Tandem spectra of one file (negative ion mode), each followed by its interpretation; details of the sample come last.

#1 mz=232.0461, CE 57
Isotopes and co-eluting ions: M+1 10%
83.008 7
87.008 100 C3H3O3- (loss of C5H7NO4)
99.925 85
100.040 66 C4H6NO2- (loss of C4H4O5)
115.920 45
116.928 23
126.055 8 C6H8NO2- (loss of C2H2O5)
143.951 20
144.029 100 C5H6NO4- (loss of C3H4O3)
144.923 17
170.046 13 C7H8NO4- (loss of CH2O3)
175.941 30
185.166 7
187.942 59
214.035 38 C8H8NO6- (loss of H2O)
232.047 76 C8H10NO7- (precursor)
Annotation: Ion C8H10NO7-, likely [M-H]- of C8H11NO7; structure open. (p = 0.98). Observed at 158 s.

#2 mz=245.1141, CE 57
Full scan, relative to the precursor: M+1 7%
71.013 8 C3H3O2- (loss of C7H14N2O3)
74.964 2
82.065 3 C5H8N- (loss of C5H9NO5)
88.040 13 C3H6NO2- (loss of C7H11NO3)
112.076 3 C6H10NO- (loss of C4H7NO4)
115.003 19 C4H3O4- (loss of C6H14N2O)
129.078 2
129.103 61 C6H13N2O- (loss of C4H4O4)
130.087 29 C6H12NO2- (loss of C4H5NO3)
140.108 2
157.134 3 C8H17N2O- (loss of C2O4)
201.124 21 C9H17N2O3- (loss of CO2)
223.065 2
227.103 5 C10H15N2O4- (loss of H2O)
245.114 100 C10H17N2O5- (precursor)
Annotation: Composition C10H17N2O5-; not identified further. Class: Carboxylic acids and derivatives. (p = 1.00). Observed at 156 s.

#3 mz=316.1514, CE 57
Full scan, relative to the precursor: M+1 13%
63.014 9
74.024 11 C2H4NO2-
84.044 8 C4H6NO-
102.055 21 C4H8NO2-
108.096 9
114.915 11
128.035 42 C5H6NO3- (loss of C8H16N2O3)
130.087 18 C6H12NO2- (loss of C7H10N2O4)
143.118 9 C7H15N2O- (loss of C6H7NO5)
146.045 16 C5H8NO4- (loss of C8H14N2O2)
158.839 8
169.097 9 C8H13N2O2- (loss of C5H9NO4)
187.109 25 C8H15N2O3- (loss of C5H7NO3)
196.801 10
223.107 11 C11H15N2O3- (loss of C2H7NO3)
240.190 8
281.115 18 C13H17N2O5- (loss of H2O + NH3)
298.139 17 C13H20N3O5- (loss of H2O)
316.151 100 C13H22N3O6- (precursor)
Annotation: Ion C13H22N3O6-, likely [M-H]- of C13H23N3O6; structure open. (p = 0.93). Observed at 158 s.
Possible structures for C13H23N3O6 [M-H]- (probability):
- Leu-Gly-Glu, CC(C)CC(N)C(=O)NCC(=O)NC(CCC(=O)O)C(=O)O, p=0.04
- Gly-Ile-Glu, CCC(C)C(NC(=O)CN)C(=O)NC(CCC(=O)O)C(=O)O, p=0.04
- Gly-Leu-Glu, CC(C)CC(NC(=O)CN)C(=O)NC(CCC(=O)O)C(=O)O, p=0.03
- not listed, p=0.89

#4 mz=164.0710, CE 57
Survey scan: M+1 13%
72.008 32 C2H2NO2- (loss of C7H8)
73.037 7
106.011 7
147.044 100 C9H7O2- (loss of NH3)
164.071 79 C9H10NO2- (precursor)
Annotation: Ion C9H10NO2-, likely [M-H]- of C9H11NO2; structure open. (p = 0.95). Observed at 158 s.
Possible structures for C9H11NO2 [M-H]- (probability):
- Phenylalanine, NC(Cc1ccccc1)C(=O)O, p=0.16
- not listed, p=0.84

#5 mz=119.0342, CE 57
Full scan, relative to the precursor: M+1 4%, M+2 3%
59.013 50 C2H3O2- (loss of C2H4O2)
71.013 54 C3H3O2- (loss of CH4O2)
73.028 49 C3H5O2- (loss of CH2O2)
87.008 10 C3H3O3- (loss of CH4O)
101.023 10 C4H5O3- (loss of H2O)
119.034 100 C4H7O4- (precursor)
Annotation: Composition C4H7O4-; not identified further. (p = 0.92). Observed at 153 s.

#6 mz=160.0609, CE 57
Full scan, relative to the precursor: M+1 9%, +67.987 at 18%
55.020 7
58.029 87 C2H4NO- (loss of C4H6O3)
118.050 100 C4H8NO3- (loss of C2H2O)
142.051 29 C6H8NO3- (loss of H2O)
160.061 40 C6H10NO4- (precursor)
Annotation: Ion C6H10NO4-, likely [M-H]- of C6H11NO4; structure open. Class: Carboxylic acids and derivatives. (p = 0.99). Observed at 153 s.
Possible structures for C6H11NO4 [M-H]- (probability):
- 2-acetamido-4-hydroxybutanoic acid, CC(=O)NC(CCO)C(=O)O, p=0.25
- not listed, p=0.75

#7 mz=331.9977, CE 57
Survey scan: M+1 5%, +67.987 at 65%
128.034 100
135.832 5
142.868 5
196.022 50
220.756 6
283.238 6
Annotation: Not annotated. Observed at 153 s.

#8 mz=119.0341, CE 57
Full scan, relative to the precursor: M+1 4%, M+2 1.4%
71.013 46 C3H3O2- (loss of CH4O2)
73.028 55 C3H5O2- (loss of CH2O2)
87.008 14 C3H3O3- (loss of CH4O)
104.945 12
119.034 100 C4H7O4- (precursor)
Annotation: Composition C4H7O4-; not identified further. (p = 0.92). Observed at 149 s.

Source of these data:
Acquired on: Thermo Q Exactive HF hybrid Orbitrap
Study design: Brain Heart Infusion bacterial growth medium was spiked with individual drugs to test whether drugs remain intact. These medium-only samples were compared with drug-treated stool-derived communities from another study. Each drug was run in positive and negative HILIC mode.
Run type: medium control
Treatment: Amisulpride
Material: bacterial growth medium
Dose: 20 µM
Medium: Brain Heart Infusion
Study: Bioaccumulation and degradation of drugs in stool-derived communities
